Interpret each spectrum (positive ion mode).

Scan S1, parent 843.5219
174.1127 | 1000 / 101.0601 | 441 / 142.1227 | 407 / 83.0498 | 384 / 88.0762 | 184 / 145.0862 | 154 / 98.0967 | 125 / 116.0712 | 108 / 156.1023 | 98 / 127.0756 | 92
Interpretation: Spiramycin, C43H74N2O14, [M+H]+, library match (level 2). SMILES COC1C(O)CC(=O)OC(C)CC=CC=CC(OC2CCC(N(C)C)C(C)O2)C(C)CC(CC=O)C1OC1OC(C)C(OC2CC(C)(O)C(O)C(C)O2)C(N(C)C)C1O Regioisomers cannot be ruled out by MS2. (Organooxygen compounds). It comes off at 3.8 min.
Peaks: m/z 83.0498 C5H7O+; m/z 88.0762 C4H10NO+; m/z 98.0967 C6H12N+; m/z 101.0601 C5H9O2+; m/z 116.0712 C5H10NO2+; m/z 127.0756 C7H11O2+; m/z 142.1227 C8H16NO+ from *C1CCC(N(C)C)C(C)O1; m/z 145.0862 C7H13O3+ from *C1CC(C)(O)C(O)C(C)O1; m/z 156.1023 C8H14NO2+; m/z 174.1127 C8H16NO3+

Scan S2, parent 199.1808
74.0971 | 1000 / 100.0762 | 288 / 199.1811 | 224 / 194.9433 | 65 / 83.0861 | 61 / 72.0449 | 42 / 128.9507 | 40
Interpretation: Ion C11H23N2O+, likely [M+H]+ of C11H22N2O; structure open. Class: Organic carbonic acids and derivatives. Confidence 0.95. It comes off at 1.4 min.
Possible structures for C11H22N2O [M+H]+ (probability): 3-cyclohexyl-1,1-diethylurea, CCN(CC)C(=O)NC1CCCCC1, p=0.20; other, p=0.80
Peaks: m/z 72.0449 C3H6NO+; m/z 74.0971 C4H12N+; m/z 83.0861 C6H11+; m/z 100.0762 C5H10NO+; m/z 199.1811 C11H23N2O+ precursor

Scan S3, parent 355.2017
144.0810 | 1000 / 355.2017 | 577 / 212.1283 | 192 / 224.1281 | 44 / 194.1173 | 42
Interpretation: [M+H]+, C21H26N2O3, COC(=O)C1C(O)CCC2CN3CCc4c([nH]c5ccccc45)C3CC21, Yohimbine [level 2]. It comes off at 3.5 min.
Peaks: m/z 144.0810 C10H10N+; m/z 194.1173 C11H16NO2+; m/z 212.1283 C11H18NO3+; m/z 224.1281 C12H18NO3+; m/z 355.2017 C21H27N2O3+ precursor

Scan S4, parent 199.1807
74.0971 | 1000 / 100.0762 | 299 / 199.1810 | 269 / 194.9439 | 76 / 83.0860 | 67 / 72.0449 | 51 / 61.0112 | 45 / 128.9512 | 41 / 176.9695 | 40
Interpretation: Ion C11H23N2O+, likely [M+H]+ of C11H22N2O; structure open. Class: Organic carbonic acids and derivatives. Confidence 0.94. It comes off at 1.2 min.
Possible structures for C11H22N2O [M+H]+ (probability): 3-cyclohexyl-1,1-diethylurea, CCN(CC)C(=O)NC1CCCCC1, p=0.20; other, p=0.80
Peaks: m/z 72.0449 C3H6NO+; m/z 74.0971 C4H12N+; m/z 83.0860 C6H11+; m/z 100.0762 C5H10NO+; m/z 199.1810 C11H23N2O+ precursor

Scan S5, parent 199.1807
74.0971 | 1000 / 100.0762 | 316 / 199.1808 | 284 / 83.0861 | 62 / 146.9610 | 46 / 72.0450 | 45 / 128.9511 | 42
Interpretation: Ion C11H23N2O+, likely [M+H]+ of C11H22N2O; structure open. Class: Organic carbonic acids and derivatives. Confidence 0.95. It comes off at 2.0 min.
Possible structures for C11H22N2O [M+H]+ (probability): 3-cyclohexyl-1,1-diethylurea, CCN(CC)C(=O)NC1CCCCC1, p=0.20; other, p=0.80
Peaks: m/z 72.0450 C3H6NO+; m/z 74.0971 C4H12N+; m/z 83.0861 C6H11+; m/z 100.0762 C5H10NO+; m/z 199.1808 C11H23N2O+ precursor

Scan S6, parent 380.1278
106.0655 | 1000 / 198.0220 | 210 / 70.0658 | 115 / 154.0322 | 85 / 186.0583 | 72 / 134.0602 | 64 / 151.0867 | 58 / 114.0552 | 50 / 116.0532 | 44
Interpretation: Ion C17H22N3O5S+, likely [M+H]+ of C17H21N3O5S; structure open. Confidence 0.96. It comes off at 2.9 min.
Possible structures for C17H21N3O5S [M+H]+ (probability): COC(=O)C(NC(=O)C(N)c1ccccc1)C1NC(C(=O)O)=C(C)CS1 (in silico), p=0.07; COC1(NC(=O)C(N)c2ccccc2)C(=O)N2C(C(=O)O)C(C)(C)SC21, p=0.06; other, p=0.87
Peaks: m/z 70.0658 C4H8N+; m/z 106.0655 C7H8N+; m/z 114.0552 C5H8NO2+; m/z 116.0532 C5H10NS+; m/z 134.0602 C8H8NO+; m/z 151.0867 C8H11N2O+; m/z 154.0322 C7H8NOS+; m/z 186.0583 C8H12NO2S+; m/z 198.0220 C8H8NO3S+

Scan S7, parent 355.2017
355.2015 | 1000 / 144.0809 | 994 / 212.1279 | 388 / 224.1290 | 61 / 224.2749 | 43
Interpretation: The ion is C21H27N2O3+. Confidence 1.00. It comes off at 3.9 min.
Peaks: m/z 144.0809 C10H10N+; m/z 212.1279 C11H18NO3+; m/z 224.1290 C12H18NO3+; m/z 355.2015 C21H27N2O3+ precursor

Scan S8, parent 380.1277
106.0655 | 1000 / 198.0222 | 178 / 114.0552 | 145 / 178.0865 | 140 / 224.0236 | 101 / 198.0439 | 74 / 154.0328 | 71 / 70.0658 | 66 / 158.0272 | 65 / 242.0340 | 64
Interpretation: Ion C17H22N3O5S+, likely [M+H]+ of C17H21N3O5S; structure open. Class: Carboxylic acids and derivatives. Confidence 0.95. It comes off at 3.3 min.
Possible structures for C17H21N3O5S [M+H]+ (probability): COC(=O)C(NC(=O)C(N)c1ccccc1)C1NC(C(=O)O)=C(C)CS1 (in silico), p=0.07; COC1(NC(=O)C(N)c2ccccc2)C(=O)N2C(C(=O)O)C(C)(C)SC21, p=0.06; other, p=0.87
Peaks: m/z 70.0658 C4H8N+; m/z 106.0655 C7H8N+; m/z 114.0552 C5H8NO2+; m/z 154.0328 C7H8NOS+; m/z 158.0272 C6H8NO2S+; m/z 178.0865 C10H12NO2+; m/z 198.0222 C8H8NO3S+; m/z 198.0439 C5H12NO5S+

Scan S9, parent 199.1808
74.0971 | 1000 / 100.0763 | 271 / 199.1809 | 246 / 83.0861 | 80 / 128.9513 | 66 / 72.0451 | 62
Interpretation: Ion C11H23N2O+, likely [M+H]+ of C11H22N2O; structure open. Class: Organic carbonic acids and derivatives. Confidence 0.96. It comes off at 1.9 min.
Possible structures for C11H22N2O [M+H]+ (probability): 3-cyclohexyl-1,1-diethylurea, CCN(CC)C(=O)NC1CCCCC1, p=0.15; other, p=0.85
Peaks: m/z 72.0451 C3H6NO+; m/z 74.0971 C4H12N+; m/z 83.0861 C6H11+; m/z 100.0763 C5H10NO+; m/z 199.1809 C11H23N2O+ precursor

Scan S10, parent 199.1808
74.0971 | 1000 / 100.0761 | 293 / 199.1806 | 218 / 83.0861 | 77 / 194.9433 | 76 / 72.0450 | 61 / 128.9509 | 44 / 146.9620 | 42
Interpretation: Ion C11H23N2O+, likely [M+H]+ of C11H22N2O; structure open. Confidence 0.94. It comes off at 1.7 min.
Possible structures for C11H22N2O [M+H]+ (probability): 3-cyclohexyl-1,1-diethylurea, CCN(CC)C(=O)NC1CCCCC1, p=0.20; other, p=0.80
Peaks: m/z 72.0450 C3H6NO+; m/z 74.0971 C4H12N+; m/z 83.0861 C6H11+; m/z 100.0761 C5H10NO+; m/z 199.1806 C11H23N2O+ precursor

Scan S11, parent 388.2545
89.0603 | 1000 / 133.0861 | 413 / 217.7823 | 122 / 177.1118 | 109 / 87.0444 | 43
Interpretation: Best structure, with high confidence: Octaethylene glycol, OCCOCCOCCOCCOCCOCCOCCOCCO (C16H34O9, [M+NH4]+). Class: Organooxygen compounds. Confidence 0.91. It comes off at 2.8 min.
Possible structures for C16H34O9 [M+NH4]+ (probability): Octaethylene glycol, OCCOCCOCCOCCOCCOCCOCCOCCO, p=0.91; other, p=0.09
Peaks: m/z 87.0444 C4H7O2+; m/z 89.0603 C4H9O2+ from *CCOCCO; m/z 133.0861 C6H13O3+ from *CCOCCOCCO; m/z 177.1118 C8H17O4+ from *CCOCCOCCOCCO

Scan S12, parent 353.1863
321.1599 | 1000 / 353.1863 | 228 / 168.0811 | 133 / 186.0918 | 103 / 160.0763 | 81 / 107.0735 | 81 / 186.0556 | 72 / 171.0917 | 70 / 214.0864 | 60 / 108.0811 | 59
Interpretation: Ion C21H25N2O3+, likely [M+H]+ of C21H24N2O3; structure open. Confidence 0.98. It comes off at 2.8 min.
Possible structures for C21H24N2O3 [M+H]+ (probability): 16-hydroxytabersonine, CCC12C=CCN3CCC4(C(=C(C(=O)OC)C1)Nc1cc(O)ccc14)C32, p=0.07; CCC12CC(C(=O)OC)C3=Nc4ccccc4C34CCN(CC3OC31)C42, p=0.06; other, p=0.87
Peaks: m/z 108.0811 C7H10N+; m/z 160.0763 C10H10NO+; m/z 168.0811 C12H10N+; m/z 171.0917 C11H11N2+; m/z 186.0556 C11H8NO2+; m/z 186.0918 C12H12NO+; m/z 214.0864 C13H12NO2+; m/z 321.1599 C20H21N2O2+; m/z 353.1863 C21H25N2O3+ precursor

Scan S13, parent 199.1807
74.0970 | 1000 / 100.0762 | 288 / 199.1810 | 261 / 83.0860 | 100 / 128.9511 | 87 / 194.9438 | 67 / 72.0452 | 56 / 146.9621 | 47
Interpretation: Ion C11H23N2O+, likely [M+H]+ of C11H22N2O; structure open. Class: Organic carbonic acids and derivatives. Confidence 0.97. It comes off at 2.1 min.
Possible structures for C11H22N2O [M+H]+ (probability): 3-cyclohexyl-1,1-diethylurea, CCN(CC)C(=O)NC1CCCCC1, p=0.45; other, p=0.55
Peaks: m/z 72.0452 C3H6NO+; m/z 74.0970 C4H12N+; m/z 83.0860 C6H11+; m/z 100.0762 C5H10NO+; m/z 199.1810 C11H23N2O+ precursor

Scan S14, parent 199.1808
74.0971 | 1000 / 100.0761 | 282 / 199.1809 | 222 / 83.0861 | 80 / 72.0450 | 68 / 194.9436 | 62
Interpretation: Ion C11H23N2O+, likely [M+H]+ of C11H22N2O; structure open. Class: Organic carbonic acids and derivatives. Confidence 0.95. It comes off at 1.3 min.
Possible structures for C11H22N2O [M+H]+ (probability): 3-cyclohexyl-1,1-diethylurea, CCN(CC)C(=O)NC1CCCCC1, p=0.20; other, p=0.80
Peaks: m/z 72.0450 C3H6NO+; m/z 74.0971 C4H12N+; m/z 83.0861 C6H11+; m/z 100.0761 C5H10NO+; m/z 199.1809 C11H23N2O+ precursor

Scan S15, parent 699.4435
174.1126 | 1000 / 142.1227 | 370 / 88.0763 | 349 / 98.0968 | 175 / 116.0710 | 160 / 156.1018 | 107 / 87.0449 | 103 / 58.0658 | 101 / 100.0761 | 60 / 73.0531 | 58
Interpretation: C36H62N2O11, [M+H]+, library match (level 2). SMILES COC1C(O)CC(=O)OC(C)CC=CC=CC(OC2CCC(N(C)C)C(C)O2)C(C)CC(CC=O)C1OC1OC(C)C(O)C(N(C)C)C1O. It comes off at 3.4 min.
Peaks: m/z 88.0763 C4H10NO+; m/z 98.0968 C6H12N+; m/z 100.0761 C5H10NO+; m/z 116.0710 C5H10NO2+; m/z 142.1227 C8H16NO+ from *C1CCC(N(C)C)C(C)O1; m/z 156.1018 C8H14NO2+; m/z 174.1126 C8H16NO3+ from *C1OC(C)C(O)C(N(C)C)C1O

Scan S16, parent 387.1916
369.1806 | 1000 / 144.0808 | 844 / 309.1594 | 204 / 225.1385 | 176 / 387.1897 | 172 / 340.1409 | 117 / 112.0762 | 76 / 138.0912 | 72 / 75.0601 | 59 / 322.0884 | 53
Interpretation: Ion C21H27N2O5+, likely [M+H]+ of C21H26N2O5; structure open. Confidence 0.98. It comes off at 3.8 min.
Peaks: m/z 112.0762 C6H10NO+; m/z 138.0912 C8H12NO+; m/z 144.0808 C10H10N+; m/z 225.1385 C15H17N2+; m/z 309.1594 C19H21N2O2+; m/z 369.1806 C21H25N2O4+; m/z 387.1897 C21H27N2O5+ precursor

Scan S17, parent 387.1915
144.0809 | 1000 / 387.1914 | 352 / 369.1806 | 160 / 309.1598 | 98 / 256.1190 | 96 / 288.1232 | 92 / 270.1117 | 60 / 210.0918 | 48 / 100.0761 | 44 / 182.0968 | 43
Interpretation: Ion C21H27N2O5+, likely [M+H]+ of C21H26N2O5; structure open. Confidence 0.98. It comes off at 4.0 min.
Peaks: m/z 100.0761 C5H10NO+; m/z 144.0809 C10H10N+; m/z 182.0968 C13H12N+; m/z 210.0918 C14H12NO+; m/z 256.1190 C12H18NO5+; m/z 288.1232 C16H18NO4+; m/z 309.1598 C19H21N2O2+; m/z 369.1806 C21H25N2O4+; m/z 387.1914 C21H27N2O5+ precursor

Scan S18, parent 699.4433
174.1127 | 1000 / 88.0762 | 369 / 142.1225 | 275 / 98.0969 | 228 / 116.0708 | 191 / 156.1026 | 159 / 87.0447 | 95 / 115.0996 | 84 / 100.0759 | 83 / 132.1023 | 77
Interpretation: [M+H]+ of C36H62N2O11; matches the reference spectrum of COC1C(O)CC(=O)OC(C)CC=CC=CC(OC2CCC(N(C)C)C(C)O2)C(C)CC(CC=O)C1OC1OC(C)C(O)C(N(C)C)C1O. It comes off at 3.5 min.
Peaks: m/z 88.0762 C4H10NO+; m/z 98.0969 C6H12N+; m/z 100.0759 C5H10NO+; m/z 116.0708 C5H10NO2+; m/z 132.1023 C6H14NO2+; m/z 142.1225 C8H16NO+ from *C1CCC(N(C)C)C(C)O1; m/z 156.1026 C8H14NO2+; m/z 174.1127 C8H16NO3+ from *C1OC(C)C(O)C(N(C)C)C1O

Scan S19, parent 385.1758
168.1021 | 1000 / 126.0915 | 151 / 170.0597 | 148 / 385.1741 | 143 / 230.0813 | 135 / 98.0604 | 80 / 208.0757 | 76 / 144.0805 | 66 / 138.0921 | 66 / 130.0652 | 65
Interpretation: Ion C21H25N2O5+, likely [M+H]+ of C21H24N2O5; structure open. Confidence 0.90. It comes off at 3.3 min.
Peaks: m/z 98.0604 C5H8NO+; m/z 126.0915 C7H12NO+; m/z 130.0652 C9H8N+; m/z 138.0921 C8H12NO+; m/z 144.0805 C10H10N+; m/z 168.1021 C9H14NO2+; m/z 170.0597 C11H8NO+; m/z 208.0757 C14H10NO+; m/z 230.0813 C13H12NO3+; m/z 385.1741 C21H25N2O5+ precursor

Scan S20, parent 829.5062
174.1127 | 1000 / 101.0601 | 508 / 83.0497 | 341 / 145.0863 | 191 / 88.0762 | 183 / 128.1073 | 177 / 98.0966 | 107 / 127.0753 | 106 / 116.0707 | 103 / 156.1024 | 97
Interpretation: Level 3: related to the [M+H]+ ion of Spiramycin, COC1C(O)CC(=O)OC(C)CC=CC=CC(OC2CCC(N(C)C)C(C)O2)C(C)CC(CC=O)C1OC1OC(C)C(OC2CC(C)(O)C(O)C(C)O2)C(N(C)C)C1O, with -CH2 (-14.0157 Da). Ion C42H73N2O14+, neutral C42H72N2O14. Suggests one CH2 fewer (demethylated form or lower homolog). The scaffold is a hypothesis. It comes off at 3.9 min.
Peaks: m/z 83.0497 C5H7O+; m/z 88.0762 C4H10NO+; m/z 98.0966 C6H12N+; m/z 101.0601 C5H9O2+; m/z 116.0707 C5H10NO2+; m/z 127.0753 C7H11O2+; m/z 128.1073 C7H14NO+; m/z 145.0863 C7H13O3+; m/z 156.1024 C8H14NO2+; m/z 174.1127 C8H16NO3+

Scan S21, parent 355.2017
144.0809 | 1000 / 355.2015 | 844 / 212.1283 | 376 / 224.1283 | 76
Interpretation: [M+H]+, C21H26N2O3, COC(=O)C1C(O)CCC2CN3CCc4c([nH]c5ccccc45)C3CC21, Yohimbine [level 2] Isomers are not excluded. It comes off at 3.8 min.
Peaks: m/z 144.0809 C10H10N+; m/z 212.1283 C11H18NO3+; m/z 224.1283 C12H18NO3+; m/z 355.2015 C21H27N2O3+ precursor

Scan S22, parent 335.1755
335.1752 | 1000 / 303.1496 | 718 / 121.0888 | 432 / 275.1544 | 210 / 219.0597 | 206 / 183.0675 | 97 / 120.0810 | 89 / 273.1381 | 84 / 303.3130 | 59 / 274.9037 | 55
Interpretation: The ion is C21H23N2O2+. Confidence 1.00. It comes off at 4.0 min.
Possible structures for C21H22N2O2 [M+H]+ (probability): C=CC12C=CCN3CCC4(C(=C(C(=O)OC)C1)Nc1ccccc14)C32, p=0.13; other, p=0.87
Peaks: m/z 120.0810 C8H10N+; m/z 121.0888 C8H11N+•; m/z 183.0675 C12H9NO+•; m/z 273.1381 C19H17N2+; m/z 275.1544 C19H19N2+; m/z 303.1496 C20H19N2O+; m/z 335.1752 C21H23N2O2+ precursor

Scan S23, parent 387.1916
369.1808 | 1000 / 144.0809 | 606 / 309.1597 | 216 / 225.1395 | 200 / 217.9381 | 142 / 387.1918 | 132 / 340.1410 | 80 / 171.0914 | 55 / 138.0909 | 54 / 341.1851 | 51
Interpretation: Ion C21H27N2O5+, likely [M+H]+ of C21H26N2O5; structure open. Confidence 0.98. It comes off at 3.7 min.
Peaks: m/z 138.0909 C8H12NO+; m/z 144.0809 C10H10N+; m/z 171.0914 C11H11N2+; m/z 225.1395 C15H17N2+; m/z 309.1597 C19H21N2O2+; m/z 369.1808 C21H25N2O4+; m/z 387.1918 C21H27N2O5+ precursor

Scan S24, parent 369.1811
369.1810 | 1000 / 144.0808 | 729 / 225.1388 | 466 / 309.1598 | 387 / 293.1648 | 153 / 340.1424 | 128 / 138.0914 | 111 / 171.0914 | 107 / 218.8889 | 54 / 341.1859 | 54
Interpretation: The ion is C21H25N2O4+. Confidence 1.00. It comes off at 4.0 min.
Peaks: m/z 138.0914 C8H12NO+; m/z 144.0808 C10H10N+; m/z 171.0914 C11H11N2+; m/z 225.1388 C15H17N2+; m/z 293.1648 C19H21N2O+; m/z 309.1598 C19H21N2O2+; m/z 340.1424 C19H20N2O4+•; m/z 341.1859 C20H25N2O3+; m/z 369.1810 C21H25N2O4+ precursor

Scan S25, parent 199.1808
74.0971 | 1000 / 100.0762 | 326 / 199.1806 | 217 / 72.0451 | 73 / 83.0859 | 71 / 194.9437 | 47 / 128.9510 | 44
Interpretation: Ion C11H23N2O+, likely [M+H]+ of C11H22N2O; structure open. Confidence 0.96. It comes off at 1.6 min.
Possible structures for C11H22N2O [M+H]+ (probability): 3-cyclohexyl-1,1-diethylurea, CCN(CC)C(=O)NC1CCCCC1, p=0.20; other, p=0.80
Peaks: m/z 72.0451 C3H6NO+; m/z 74.0971 C4H12N+; m/z 83.0859 C6H11+; m/z 100.0762 C5H10NO+; m/z 199.1806 C11H23N2O+ precursor

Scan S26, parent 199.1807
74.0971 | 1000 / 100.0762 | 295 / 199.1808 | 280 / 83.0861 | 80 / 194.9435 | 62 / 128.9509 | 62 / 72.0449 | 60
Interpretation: Ion C11H23N2O+, likely [M+H]+ of C11H22N2O; structure open. Class: Organic carbonic acids and derivatives. Confidence 0.94. It comes off at 1.8 min.
Possible structures for C11H22N2O [M+H]+ (probability): 3-cyclohexyl-1,1-diethylurea, CCN(CC)C(=O)NC1CCCCC1, p=0.20; other, p=0.80
Peaks: m/z 72.0449 C3H6NO+; m/z 74.0971 C4H12N+; m/z 83.0861 C6H11+; m/z 100.0762 C5H10NO+; m/z 199.1808 C11H23N2O+ precursor

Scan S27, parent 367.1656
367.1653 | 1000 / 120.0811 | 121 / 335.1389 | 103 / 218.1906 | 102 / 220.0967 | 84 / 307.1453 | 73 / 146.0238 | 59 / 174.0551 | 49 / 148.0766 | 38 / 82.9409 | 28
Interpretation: The ion is C21H23N2O4+. Confidence 0.99. It comes off at 2.9 min.
Peaks: m/z 120.0811 C8H10N+; m/z 148.0766 C9H10NO+; m/z 174.0551 C10H8NO2+; m/z 220.0967 C12H14NO3+; m/z 307.1453 C19H19N2O2+; m/z 335.1389 C20H19N2O3+; m/z 367.1653 C21H23N2O4+ precursor

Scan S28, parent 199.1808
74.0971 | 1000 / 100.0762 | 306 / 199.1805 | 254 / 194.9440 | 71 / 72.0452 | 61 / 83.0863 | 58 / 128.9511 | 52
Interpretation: Ion C11H23N2O+, likely [M+H]+ of C11H22N2O; structure open. Class: Organic carbonic acids and derivatives. Confidence 0.94. It comes off at 1.5 min.
Possible structures for C11H22N2O [M+H]+ (probability): 3-cyclohexyl-1,1-diethylurea, CCN(CC)C(=O)NC1CCCCC1, p=0.20; other, p=0.80
Peaks: m/z 72.0452 C3H6NO+; m/z 74.0971 C4H12N+; m/z 83.0863 C6H11+; m/z 100.0762 C5H10NO+; m/z 199.1805 C11H23N2O+ precursor

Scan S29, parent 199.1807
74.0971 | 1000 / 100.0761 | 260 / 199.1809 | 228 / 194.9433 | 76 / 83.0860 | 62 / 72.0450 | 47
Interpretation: Ion C11H23N2O+, likely [M+H]+ of C11H22N2O; structure open. Class: Organic carbonic acids and derivatives. Confidence 0.95. It comes off at 1.3 min.
Possible structures for C11H22N2O [M+H]+ (probability): 3-cyclohexyl-1,1-diethylurea, CCN(CC)C(=O)NC1CCCCC1, p=0.20; other, p=0.80
Peaks: m/z 72.0450 C3H6NO+; m/z 74.0971 C4H12N+; m/z 83.0860 C6H11+; m/z 100.0761 C5H10NO+; m/z 199.1809 C11H23N2O+ precursor

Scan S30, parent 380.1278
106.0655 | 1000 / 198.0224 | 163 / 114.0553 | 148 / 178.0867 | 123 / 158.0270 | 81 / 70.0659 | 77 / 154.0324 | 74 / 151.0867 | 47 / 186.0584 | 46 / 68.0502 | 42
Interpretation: Ion C17H22N3O5S+, likely [M+H]+ of C17H21N3O5S; structure open. Class: Carboxylic acids and derivatives. Confidence 0.97. It comes off at 3.2 min.
Possible structures for C17H21N3O5S [M+H]+ (probability): COC(=O)C(NC(=O)C(N)c1ccccc1)C1NC(C(=O)O)=C(C)CS1 (in silico), p=0.07; COC1(NC(=O)C(N)c2ccccc2)C(=O)N2C(C(=O)O)C(C)(C)SC21, p=0.06; other, p=0.87
Peaks: m/z 68.0502 C4H6N+; m/z 70.0659 C4H8N+; m/z 106.0655 C7H8N+; m/z 114.0553 C5H8NO2+; m/z 151.0867 C8H11N2O+; m/z 154.0324 C7H8NOS+; m/z 158.0270 C6H8NO2S+; m/z 178.0867 C10H12NO2+; m/z 186.0584 C8H12NO2S+; m/z 198.0224 C8H8NO3S+

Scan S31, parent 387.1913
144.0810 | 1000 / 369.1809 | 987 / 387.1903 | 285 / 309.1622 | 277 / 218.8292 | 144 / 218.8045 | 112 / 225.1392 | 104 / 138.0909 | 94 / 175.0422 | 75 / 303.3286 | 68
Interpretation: Ion C21H27N2O5+, likely [M+H]+ of C21H26N2O5; structure open. Confidence 0.96. It comes off at 3.9 min.
Peaks: m/z 138.0909 C8H12NO+; m/z 144.0810 C10H10N+; m/z 225.1392 C15H17N2+; m/z 369.1809 C21H25N2O4+; m/z 387.1903 C21H27N2O5+ precursor

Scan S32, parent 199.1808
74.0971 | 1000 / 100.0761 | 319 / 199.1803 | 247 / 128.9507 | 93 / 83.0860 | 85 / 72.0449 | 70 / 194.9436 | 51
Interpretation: Ion C11H23N2O+, likely [M+H]+ of C11H22N2O; structure open. Class: Organic carbonic acids and derivatives. Confidence 0.94. It comes off at 2.2 min.
Possible structures for C11H22N2O [M+H]+ (probability): 3-cyclohexyl-1,1-diethylurea, CCN(CC)C(=O)NC1CCCCC1, p=0.20; other, p=0.80
Peaks: m/z 72.0449 C3H6NO+; m/z 74.0971 C4H12N+; m/z 83.0860 C6H11+; m/z 100.0761 C5H10NO+; m/z 199.1803 C11H23N2O+ precursor

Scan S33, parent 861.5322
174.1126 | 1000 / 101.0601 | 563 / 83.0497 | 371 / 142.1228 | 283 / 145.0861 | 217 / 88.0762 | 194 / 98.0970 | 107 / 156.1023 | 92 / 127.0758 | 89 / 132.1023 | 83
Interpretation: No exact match. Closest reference: Spiramycin, COC1C(O)CC(=O)OC(C)CC=CC=CC(OC2CCC(N(C)C)C(C)O2)C(C)CC(CC=O)C1OC1OC(C)C(OC2CC(C)(O)C(O)C(C)O2)C(N(C)C)C1O ([M+H]+ 843.5213), shifted by +18.0106 (+H2O). Ion formula C43H77N2O15+. Suggests water added: a hydrated form, or a less dehydrated ion of the same compound. The link is tentative. It comes off at 3.8 min.
Peaks: m/z 83.0497 C5H7O+; m/z 88.0762 C4H10NO+; m/z 98.0970 C6H12N+; m/z 101.0601 C5H9O2+; m/z 127.0758 C7H11O2+; m/z 132.1023 C6H14NO2+; m/z 142.1228 C8H16NO+; m/z 145.0861 C7H13O3+; m/z 156.1023 C8H14NO2+; m/z 174.1126 C8H16NO3+

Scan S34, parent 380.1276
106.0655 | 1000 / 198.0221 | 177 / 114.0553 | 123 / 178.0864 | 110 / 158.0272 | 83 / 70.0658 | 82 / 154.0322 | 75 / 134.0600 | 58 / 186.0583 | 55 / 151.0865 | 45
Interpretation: Ion C17H22N3O5S+, likely [M+H]+ of C17H21N3O5S; structure open. Class: Carboxylic acids and derivatives. Confidence 0.97. It comes off at 3.1 min.
Possible structures for C17H21N3O5S [M+H]+ (probability): COC(=O)C(NC(=O)C(N)c1ccccc1)C1NC(C(=O)O)=C(C)CS1 (in silico), p=0.07; COC1(NC(=O)C(N)c2ccccc2)C(=O)N2C(C(=O)O)C(C)(C)SC21, p=0.06; other, p=0.87
Peaks: m/z 70.0658 C4H8N+; m/z 106.0655 C7H8N+; m/z 114.0553 C5H8NO2+; m/z 134.0600 C8H8NO+; m/z 151.0865 C8H11N2O+; m/z 154.0322 C7H8NOS+; m/z 158.0272 C6H8NO2S+; m/z 178.0864 C10H12NO2+; m/z 186.0583 C8H12NO2S+; m/z 198.0221 C8H8NO3S+

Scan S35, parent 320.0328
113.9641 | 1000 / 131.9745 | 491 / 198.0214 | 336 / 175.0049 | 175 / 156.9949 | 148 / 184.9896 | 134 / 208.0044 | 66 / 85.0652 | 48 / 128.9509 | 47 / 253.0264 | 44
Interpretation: Not annotated. It comes off at 3.3 min.

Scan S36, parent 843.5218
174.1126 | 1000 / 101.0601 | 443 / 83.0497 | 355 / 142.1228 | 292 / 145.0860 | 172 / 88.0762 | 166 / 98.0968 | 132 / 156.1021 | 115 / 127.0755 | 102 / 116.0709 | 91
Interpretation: Putatively Spiramycin (C43H74N2O14, [M+H]+): OC1C(C)OC(OC2C(C)OC(OC3C(CC=O)CC(C)C(OC4CCC(N(C)C)C(C)O4)C=CC=CCC(C)OC(=O)CC(O)C3OC)C(O)C2N(C)C)CC1(C)O. It comes off at 4.0 min.
Peaks: m/z 83.0497 C5H7O+; m/z 88.0762 C4H10NO+; m/z 98.0968 C6H12N+; m/z 101.0601 C5H9O2+; m/z 116.0709 C5H10NO2+; m/z 127.0755 C7H11O2+; m/z 142.1228 C8H16NO+ from *C1CCC(N(C)C)C(C)O1; m/z 145.0860 C7H13O3+ from *C1CC(C)(O)C(O)C(C)O1; m/z 156.1021 C8H14NO2+; m/z 174.1126 C8H16NO3+

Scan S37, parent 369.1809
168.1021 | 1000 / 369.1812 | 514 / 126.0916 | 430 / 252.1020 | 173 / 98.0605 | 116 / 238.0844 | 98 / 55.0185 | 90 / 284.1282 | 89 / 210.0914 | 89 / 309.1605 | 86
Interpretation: The ion is C21H25N2O4+. Confidence 0.99. It comes off at 3.9 min.
Peaks: m/z 55.0185 C3H3O+; m/z 98.0605 C5H8NO+; m/z 126.0916 C7H12NO+; m/z 168.1021 C9H14NO2+; m/z 210.0914 C14H12NO+; m/z 252.1020 C16H14NO2+; m/z 284.1282 C17H18NO3+; m/z 309.1605 C19H21N2O2+; m/z 369.1812 C21H25N2O4+ precursor

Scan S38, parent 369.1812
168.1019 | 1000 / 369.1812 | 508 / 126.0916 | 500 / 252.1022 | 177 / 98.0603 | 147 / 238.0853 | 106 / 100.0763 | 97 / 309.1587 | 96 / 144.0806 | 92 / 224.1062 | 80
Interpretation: The ion is C21H25N2O4+. Confidence 0.99. It comes off at 3.4 min.
Peaks: m/z 98.0603 C5H8NO+; m/z 100.0763 C5H10NO+; m/z 126.0916 C7H12NO+; m/z 144.0806 C10H10N+; m/z 168.1019 C9H14NO2+; m/z 252.1022 C16H14NO2+; m/z 369.1812 C21H25N2O4+ precursor

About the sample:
MS platform: Q Exactive HF
Preparation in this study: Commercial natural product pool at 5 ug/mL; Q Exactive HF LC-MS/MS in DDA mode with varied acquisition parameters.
Sample metadata: method: DDA, monoisotopic selection on; material: commercial natural products pool; dose: 5 ug/mL
Data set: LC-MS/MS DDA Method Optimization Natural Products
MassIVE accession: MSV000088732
